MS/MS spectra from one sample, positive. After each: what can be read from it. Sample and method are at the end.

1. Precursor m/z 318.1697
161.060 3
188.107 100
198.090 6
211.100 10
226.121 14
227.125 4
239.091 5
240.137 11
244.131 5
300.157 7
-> The ion is C18H24NO4+. Class: Indoles and derivatives. (p = 0.99).
Peak formulas, by exact mass: 188.107 C12H14NO+ | 198.090 C13H12NO+ | 226.121 C15H16NO+ loss of C3H8O3 | 240.137 C16H18NO+ loss of C2H6O3 | 244.131 C15H18NO2+ loss of C3H6O2 | 300.157 C18H22NO3+ loss of H2O

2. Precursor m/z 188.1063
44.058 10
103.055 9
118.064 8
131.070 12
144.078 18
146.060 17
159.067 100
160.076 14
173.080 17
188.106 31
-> Likely formula C12H13NO ([M+H]+, ion C12H14NO+). (p = 0.93).
Peak formulas, by exact mass: 103.055 C8H7+ loss of C4H7NO | 118.064 C8H8N+ loss of C4H6O | 146.060 C9H8NO+ loss of C3H6 | 160.076 C10H10NO+ loss of C2H4 | 188.106 precursor

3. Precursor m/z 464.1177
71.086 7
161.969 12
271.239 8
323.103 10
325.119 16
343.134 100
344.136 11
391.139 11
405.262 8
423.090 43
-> Unassigned.

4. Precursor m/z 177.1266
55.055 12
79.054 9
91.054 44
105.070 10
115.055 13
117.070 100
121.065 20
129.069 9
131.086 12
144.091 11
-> The ion is C12H17O+. (p = 1.00).
Peak formulas, by exact mass: 55.055 C4H7+ | 79.054 C6H7+ loss of C6H10O | 91.054 C7H7+ loss of C5H10O | 105.070 C8H9+ loss of C4H8O | 115.055 C9H7+ loss of C3H10O | 117.070 C9H9+ loss of C3H8O | 121.065 C8H9O+ loss of C4H8 | 129.069 C10H9+ loss of C2H8O | 131.086 C10H11+ loss of C2H6O

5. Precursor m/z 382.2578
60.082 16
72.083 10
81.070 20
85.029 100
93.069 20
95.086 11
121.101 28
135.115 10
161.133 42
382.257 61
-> CAR 14:3;O, C21H35NO5, [M+H]+; acylcarnitine by its class-specific fragments.
Peak formulas, by exact mass: 81.070 C6H9+ | 85.029 C4H5O2+ | 93.069 C7H9+ | 95.086 C7H11+ | 121.101 C9H13+ | 161.133 C12H17+ | 382.257 precursor

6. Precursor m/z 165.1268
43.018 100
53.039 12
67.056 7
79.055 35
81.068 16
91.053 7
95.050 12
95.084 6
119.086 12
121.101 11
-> The ion is C11H17O+. (p = 0.99).
Peak formulas, by exact mass: 43.018 C2H3O+ | 53.039 C4H5+ | 79.055 C6H7+ loss of C5H10O | 91.053 C7H7+ loss of C4H10O | 95.050 C6H7O+ loss of C5H10 | 95.084 C7H11+ loss of C4H6O | 119.086 C9H11+ loss of C2H6O | 121.101 C9H13+ loss of C2H4O

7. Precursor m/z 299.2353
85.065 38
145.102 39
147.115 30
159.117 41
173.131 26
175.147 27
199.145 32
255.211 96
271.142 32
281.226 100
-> The ion is C21H31O+. (p = 0.92).
Peak formulas, by exact mass: 85.065 C5H9O+ | 159.117 C12H15+ | 173.131 C13H17+ | 175.147 C13H19+ | 255.211 C19H27+ loss of C2H4O | 281.226 C21H29+ loss of H2O

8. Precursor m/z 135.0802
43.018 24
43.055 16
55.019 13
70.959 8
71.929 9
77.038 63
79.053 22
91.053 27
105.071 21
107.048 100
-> The ion is C9H11O+. (p = 1.00).
Peak formulas, by exact mass: 43.018 C2H3O+ loss of C7H8 | 77.038 C6H5+ loss of C3H6O | 91.053 C7H7+ loss of C2H4O | 105.071 C8H9+ loss of CH2O | 107.048 C7H7O+ loss of C2H4
Ranked candidates for C9H10O [M+H]+: anol, CC=Cc1ccc(O)cc1 30% | something else 70%

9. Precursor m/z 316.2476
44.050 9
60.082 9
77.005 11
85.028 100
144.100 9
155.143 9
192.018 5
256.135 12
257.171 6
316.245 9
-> The ion is C17H34NO4+. Class: Fatty Acyls. (p = 1.00).
Peak formulas, by exact mass: 44.050 C2H6N+ | 60.082 C3H10N+ | 85.028 C4H5O2+ | 155.143 C10H19O+ | 316.245 precursor

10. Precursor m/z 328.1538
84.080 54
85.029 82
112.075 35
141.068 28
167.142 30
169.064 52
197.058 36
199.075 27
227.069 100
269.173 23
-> Likely formula C19H21NO4 ([M+H]+, ion C19H22NO4+). Class: Benzodioxoles. (p = 0.91).
Peak formulas, by exact mass: 84.080 C5H10N+ | 85.029 C4H5O2+ | 112.075 C6H10NO+ | 169.064 C12H9O+ | 197.058 C13H9O2+ | 199.075 C13H11O2+ | 227.069 C14H11O3+

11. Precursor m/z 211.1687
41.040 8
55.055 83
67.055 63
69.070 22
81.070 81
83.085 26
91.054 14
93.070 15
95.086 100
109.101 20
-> The ion is C13H23O2+. (p = 1.00).
Peak formulas, by exact mass: 41.040 C3H5+ | 55.055 C4H7+ | 67.055 C5H7+ | 69.070 C5H9+ | 81.070 C6H9+ | 83.085 C6H11+ | 91.054 C7H7+ | 93.070 C7H9+ | 95.086 C7H11+ | 109.101 C8H13+

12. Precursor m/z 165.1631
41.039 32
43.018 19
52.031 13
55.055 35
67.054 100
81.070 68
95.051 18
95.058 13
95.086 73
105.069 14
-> The ion is C12H21+. (p = 1.00).
Peak formulas, by exact mass: 41.039 C3H5+ | 55.055 C4H7+ | 67.054 C5H7+ loss of C7H14 | 81.070 C6H9+ loss of C6H12 | 95.086 C7H11+ loss of C5H10

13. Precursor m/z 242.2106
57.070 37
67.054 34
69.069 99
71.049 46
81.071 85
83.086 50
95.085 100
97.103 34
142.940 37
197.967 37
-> The ion is C14H28NO2+. (p = 0.99).
Peak formulas, by exact mass: 57.070 C4H9+ | 67.054 C5H7+ | 69.069 C5H9+ | 71.049 C4H7O+ | 83.086 C6H11+ | 95.085 C7H11+

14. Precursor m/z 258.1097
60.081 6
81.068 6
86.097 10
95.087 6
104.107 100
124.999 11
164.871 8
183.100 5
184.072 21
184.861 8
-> The ion is C8H21NO6P+. Class: Glycerophospholipids. (p = 0.95).
Peak formulas, by exact mass: 60.081 C3H10N+ | 86.097 C5H12N+ | 104.107 C5H14NO+ | 124.999 C2H6O4P+ | 184.072 C5H15NO4P+ loss of C3H6O2

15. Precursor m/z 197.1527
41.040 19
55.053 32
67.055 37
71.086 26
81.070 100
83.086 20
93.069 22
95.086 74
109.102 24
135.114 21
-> The ion is C12H21O2+. (p = 1.00).
Peak formulas, by exact mass: 41.040 C3H5+ | 55.053 C4H7+ | 67.055 C5H7+ | 71.086 C5H11+ | 81.070 C6H9+ | 83.086 C6H11+ | 93.069 C7H9+ | 95.086 C7H11+ | 109.102 C8H13+ loss of C4H8O2

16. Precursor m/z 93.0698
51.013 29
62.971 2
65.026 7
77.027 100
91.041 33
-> No annotation.

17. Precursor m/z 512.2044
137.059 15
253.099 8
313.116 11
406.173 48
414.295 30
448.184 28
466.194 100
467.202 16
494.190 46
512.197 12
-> Level 4: C25H24F3N7O2 | [M+H]+.
Peak formulas, by exact mass: 137.059 C8H9O2+ | 466.194 C24H23F3N7+ loss of CH2O2 | 467.202 C24H25F2N6O2+ loss of CFN | 494.190 C25H23F3N7O+ loss of H2O | 512.197 precursor

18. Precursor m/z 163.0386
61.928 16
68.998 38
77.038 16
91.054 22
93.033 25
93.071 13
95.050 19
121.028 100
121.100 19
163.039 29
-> Likely formula C9H6O3 ([M+H]+, ion C9H7O3+). (p = 0.82).
Peak formulas, by exact mass: 68.998 C3HO2+ loss of C6H6O | 77.038 C6H5+ loss of C3H2O3 | 91.054 C7H7+ loss of C2O3 | 93.033 C6H5O+ loss of C3H2O2 | 121.028 C7H5O2+ loss of C2H2O | 163.039 precursor
Ranked candidates for C9H6O3 [M+H]+: 4-Hydroxycoumarin, O=c1cc(O)oc2ccccc12 15% | 1a,7a-dihydrooxireno[2,3-b]chromen-7-one, O=C1c2ccccc2OC2OC12 5% | something else 80%

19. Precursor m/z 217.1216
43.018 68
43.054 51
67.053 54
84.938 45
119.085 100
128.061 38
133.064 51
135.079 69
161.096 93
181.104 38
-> The ion is C14H17O2+. (p = 0.98).
Peak formulas, by exact mass: 43.018 C2H3O+ | 43.054 C3H7+ | 67.053 C5H7+ | 119.085 C9H11+ loss of C5H6O2 | 133.064 C9H9O+ loss of C5H8O | 135.079 C9H11O+ loss of C5H6O | 161.096 C11H13O+ loss of C3H4O
Ranked candidates for C14H16O2 [M+H]+: Acylfulvene, CC1=CC2=C(C)C3(CC3)C(C)(O)C(=O)C2=C1 13% | something else 87%

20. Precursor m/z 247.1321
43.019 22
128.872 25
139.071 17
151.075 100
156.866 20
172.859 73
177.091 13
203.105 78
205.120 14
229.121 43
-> The ion is C15H19O3+. (p = 1.00).
Peak formulas, by exact mass: 43.019 C2H3O+ | 151.075 C9H11O2+ loss of C6H8O | 177.091 C11H13O2+ loss of C4H6O | 203.105 C13H15O2+ loss of C2H4O | 229.121 C15H17O2+ loss of H2O
Ranked candidates for C15H20O4 [M+H-H2O]+: Gamma-CEHC, Cc1c(O)cc2c(c1C)OC(C)(CCC(=O)O)CC2 18% | something else 82%

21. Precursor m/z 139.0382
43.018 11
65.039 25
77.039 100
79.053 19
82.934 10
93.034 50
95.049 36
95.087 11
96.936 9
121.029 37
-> Likely formula C7H6O3 ([M+H]+, ion C7H7O3+). Class: Benzene and substituted derivatives. (p = 0.96).
Peak formulas, by exact mass: 43.018 C2H3O+ loss of C5H4O2 | 65.039 C5H5+ loss of C2H2O3 | 77.039 C6H5+ loss of CH2O3 | 93.034 C6H5O+ loss of CH2O2 | 95.049 C6H7O+ loss of CO2 | 121.029 C7H5O2+ loss of H2O

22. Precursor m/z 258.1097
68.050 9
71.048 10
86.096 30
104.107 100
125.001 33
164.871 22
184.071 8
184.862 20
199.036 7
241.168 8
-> The ion is C8H21NO6P+. Class: Glycerophospholipids. (p = 0.99).
Peak formulas, by exact mass: 68.050 C4H6N+ | 71.048 C4H7O+ | 86.096 C5H12N+ | 104.107 C5H14NO+ | 125.001 C2H6O4P+ | 199.036 C5H12O6P+ loss of C3H9N

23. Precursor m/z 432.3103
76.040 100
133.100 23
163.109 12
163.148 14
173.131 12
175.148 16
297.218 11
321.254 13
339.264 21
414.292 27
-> The ion is C26H42NO4+. (p = 0.96).
Peak formulas, by exact mass: 76.040 C2H6NO2+ | 133.100 C10H13+ | 163.148 C12H19+ | 173.131 C13H17+ | 175.148 C13H19+ | 297.218 C21H29O+ | 321.254 C24H33+

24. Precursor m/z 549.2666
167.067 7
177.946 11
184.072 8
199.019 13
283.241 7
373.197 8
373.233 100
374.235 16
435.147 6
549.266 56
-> The ion is C27H42NaO10+. (p = 0.96).
Peak formulas, by exact mass: 167.067 C7H12NaO3+ | 199.019 C6H8NaO6+ | 373.197 C20H30NaO5+ | 373.233 C21H34NaO4+ | 549.266 precursor

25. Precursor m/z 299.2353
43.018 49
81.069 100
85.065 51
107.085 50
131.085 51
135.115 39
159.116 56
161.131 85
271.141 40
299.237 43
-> The ion is C21H31O+. (p = 0.91).
Peak formulas, by exact mass: 43.018 C2H3O+ | 81.069 C6H9+ | 85.065 C5H9O+ | 107.085 C8H11+ | 131.085 C10H11+ | 159.116 C12H15+ | 161.131 C12H17+ | 299.237 precursor

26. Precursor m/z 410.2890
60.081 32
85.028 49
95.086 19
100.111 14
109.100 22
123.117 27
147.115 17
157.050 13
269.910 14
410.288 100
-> CAR 16:3;O, C23H39NO5, [M+H]+; acylcarnitine by its class-specific fragments.
Peak formulas, by exact mass: 60.081 C3H10N+ | 85.028 C4H5O2+ | 95.086 C7H11+ | 100.111 C6H14N+ | 109.100 C8H13+ | 123.117 C9H15+ | 157.050 C7H9O4+ | 410.288 precursor

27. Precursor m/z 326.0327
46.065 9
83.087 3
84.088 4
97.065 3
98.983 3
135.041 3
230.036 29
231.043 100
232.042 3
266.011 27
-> Likely formula C15H13Cl2NO3 ([M+H]+, ion C15H14Cl2NO3+). Class: Benzene and substituted derivatives. (p = 0.95).
Peak formulas, by exact mass: 46.065 C2H8N+ | 230.036 C13H9ClNO+ loss of C2H5ClO2 | 266.011 C13H10Cl2NO+ loss of C2H4O2
Ranked candidates for C15H13Cl2NO3 [M+H]+: COC(=O)Cc1ccccc1Nc1c(Cl)cc(O)cc1Cl (in silico) 8% | methyl 2-[2-(2,6-dichloroanilino)-5-hydroxyphenyl]acetate, COC(=O)Cc1cc(O)ccc1Nc1c(Cl)cccc1Cl (in silico) 4% | COC(=O)Cc1ccccc1Nc1c(Cl)ccc(O)c1Cl (in silico) 4% | something else 84%

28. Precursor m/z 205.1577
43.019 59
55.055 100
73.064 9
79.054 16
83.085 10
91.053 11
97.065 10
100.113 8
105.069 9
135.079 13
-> Likely formula C14H20O ([M+H]+, ion C14H21O+). (p = 0.93).
Peak formulas, by exact mass: 43.019 C2H3O+ | 55.055 C4H7+ | 73.064 C4H9O+ | 79.054 C6H7+ | 83.085 C6H11+ | 91.053 C7H7+ | 97.065 C6H9O+ | 105.069 C8H9+ | 135.079 C9H11O+ loss of C5H10
Ranked candidates for C14H20O [M+H]+: C=C1CCCC2(C)CC=C(C(C)=O)CC12 7% | CC(=O)C1=CC2=C(CCCC2(C)C)CC1 6% | CC(=O)C1=CC2=C(C)CCC2C(C)CC1 5% | CC(=O)C1=CC2(C)C(=CCCC2C)CC1 3% | something else 79%

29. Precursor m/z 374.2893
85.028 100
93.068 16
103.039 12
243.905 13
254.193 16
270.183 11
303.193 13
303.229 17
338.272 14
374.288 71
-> [M+H]+ of CAR 13:0;O, C20H39NO5 (rule-based lipid annotation).
Peak formulas, by exact mass: 85.028 C4H5O2+ | 93.068 C7H9+ | 103.039 C4H7O3+ | 303.229 C20H31O2+ loss of H9NO3 | 374.288 precursor

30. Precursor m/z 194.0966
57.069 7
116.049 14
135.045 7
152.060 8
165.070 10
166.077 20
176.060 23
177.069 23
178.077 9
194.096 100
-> Likely formula C14H11N ([M+H]+, ion C14H12N+). (p = 0.98).
Peak formulas, by exact mass: 116.049 C8H6N+ loss of C6H6 | 165.070 C13H9+ loss of CH3N | 177.069 C14H9+ loss of NH3 | 194.096 precursor
Ranked candidates for C14H11N [M+H]+: 4-(2-phenylethynyl)aniline, Nc1ccc(C#Cc2ccccc2)cc1 39% | 2-Aminoanthracene, Nc1ccc2cc3ccccc3cc2c1 5% | 9-Aminophenanthrene, Nc1cc2ccccc2c2ccccc12 4% | 1-Aminoanthracene, Nc1cccc2cc3ccccc3cc12 3% | 3-(2-phenylethynyl)aniline, Nc1cccc(C#Cc2ccccc2)c1 3% | something else 46%

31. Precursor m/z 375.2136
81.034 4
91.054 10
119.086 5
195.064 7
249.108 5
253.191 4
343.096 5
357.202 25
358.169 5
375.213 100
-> Likely formula C20H32O5 ([M+Na]+, ion C20H32NaO5+). (p = 1.00).
Peak formulas, by exact mass: 81.034 C5H5O+ | 91.054 C7H7+ | 119.086 C9H11+ | 249.108 C12H18NaO4+ | 357.202 C20H30NaO4+ loss of H2O | 375.213 precursor
Ranked candidates for C20H32O5 [M+Na]+: Prostaglandin E2, CCCCCC(O)C=CC1C(O)CC(=O)C1CC=CCCCC(=O)O 28% | PGI2, CCCCCC(O)C=CC1C(O)CC2OC(=CCCCC(=O)O)CC21 18% | Prostaglandin H2, CCCCCC(O)C=CC1C2CC(OO2)C1CC=CCCCC(=O)O 3% | something else 51%

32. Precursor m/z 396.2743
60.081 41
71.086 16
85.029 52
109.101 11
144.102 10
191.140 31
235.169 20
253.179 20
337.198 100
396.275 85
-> Fragments are those of a acylcarnitine. Mass fits CAR 15:3;O, C22H37NO5, as [M+H]+.
Peak formulas, by exact mass: 60.081 C3H10N+ | 71.086 C5H11+ | 85.029 C4H5O2+ | 109.101 C8H13+ | 144.102 C7H14NO2+ | 235.169 C15H23O2+ | 253.179 C15H25O3+ | 337.198 C19H29O5+ loss of C3H9N | 396.275 precursor

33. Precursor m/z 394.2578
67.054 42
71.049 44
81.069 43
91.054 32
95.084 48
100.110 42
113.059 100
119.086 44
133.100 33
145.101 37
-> The ion is C22H36NO5+. (p = 0.98).
Peak formulas, by exact mass: 67.054 C5H7+ | 71.049 C4H7O+ | 81.069 C6H9+ | 91.054 C7H7+ | 95.084 C7H11+ | 113.059 C6H9O2+ | 119.086 C9H11+ | 133.100 C10H13+ | 145.101 C11H13+

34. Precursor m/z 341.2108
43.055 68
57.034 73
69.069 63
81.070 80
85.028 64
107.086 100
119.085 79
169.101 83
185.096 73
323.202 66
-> The ion is C22H29O3+. (p = 0.93).
Peak formulas, by exact mass: 43.055 C3H7+ | 57.034 C3H5O+ | 69.069 C5H9+ | 81.070 C6H9+ | 85.028 C4H5O2+ | 107.086 C8H11+ | 119.085 C9H11+ | 169.101 C13H13+ | 185.096 C13H13O+ | 323.202 C22H27O2+ loss of H2O

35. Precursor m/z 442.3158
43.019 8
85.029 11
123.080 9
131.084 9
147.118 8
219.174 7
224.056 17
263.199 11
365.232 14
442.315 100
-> [M+H]+ of CAR 17:2;O2, C24H43NO6 (rule-based lipid annotation).
Peak formulas, by exact mass: 43.019 C2H3O+ | 85.029 C4H5O2+ | 123.080 C8H11O+ | 131.084 C10H11+ | 219.174 C15H23O+ | 263.199 C17H27O2+ | 365.232 C21H33O5+ loss of C3H11NO | 442.315 precursor

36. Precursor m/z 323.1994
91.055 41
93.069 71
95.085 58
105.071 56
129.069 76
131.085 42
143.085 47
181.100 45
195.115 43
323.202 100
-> Best ion formula, uncertain: C22H27O2+. (p = 0.82).
Peak formulas, by exact mass: 91.055 C7H7+ | 93.069 C7H9+ | 95.085 C7H11+ | 105.071 C8H9+ | 129.069 C10H9+ | 131.085 C10H11+ | 143.085 C11H11+ | 181.100 C14H13+ | 195.115 C15H15+ | 323.202 precursor

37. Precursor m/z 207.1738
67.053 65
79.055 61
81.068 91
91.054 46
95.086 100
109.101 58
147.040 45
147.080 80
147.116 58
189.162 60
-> The ion is C14H23O+. (p = 0.99).
Peak formulas, by exact mass: 67.053 C5H7+ | 79.055 C6H7+ | 81.068 C6H9+ | 91.054 C7H7+ | 95.086 C7H11+ | 109.101 C8H13+ loss of C6H10O | 147.116 C11H15+ loss of C3H8O

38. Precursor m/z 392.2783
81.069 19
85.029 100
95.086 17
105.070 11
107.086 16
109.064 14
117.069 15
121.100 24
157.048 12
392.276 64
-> The ion is C23H38NO4+. Class: Fatty Acyls. (p = 0.99).
Peak formulas, by exact mass: 81.069 C6H9+ | 85.029 C4H5O2+ | 95.086 C7H11+ | 105.070 C8H9+ | 107.086 C8H11+ | 109.064 C7H9O+ | 117.069 C9H9+ | 121.100 C9H13+ | 392.276 precursor

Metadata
Sample origin: Homo sapiens
Acquired on: 6545 Q-TOF LC/MS
Dataset: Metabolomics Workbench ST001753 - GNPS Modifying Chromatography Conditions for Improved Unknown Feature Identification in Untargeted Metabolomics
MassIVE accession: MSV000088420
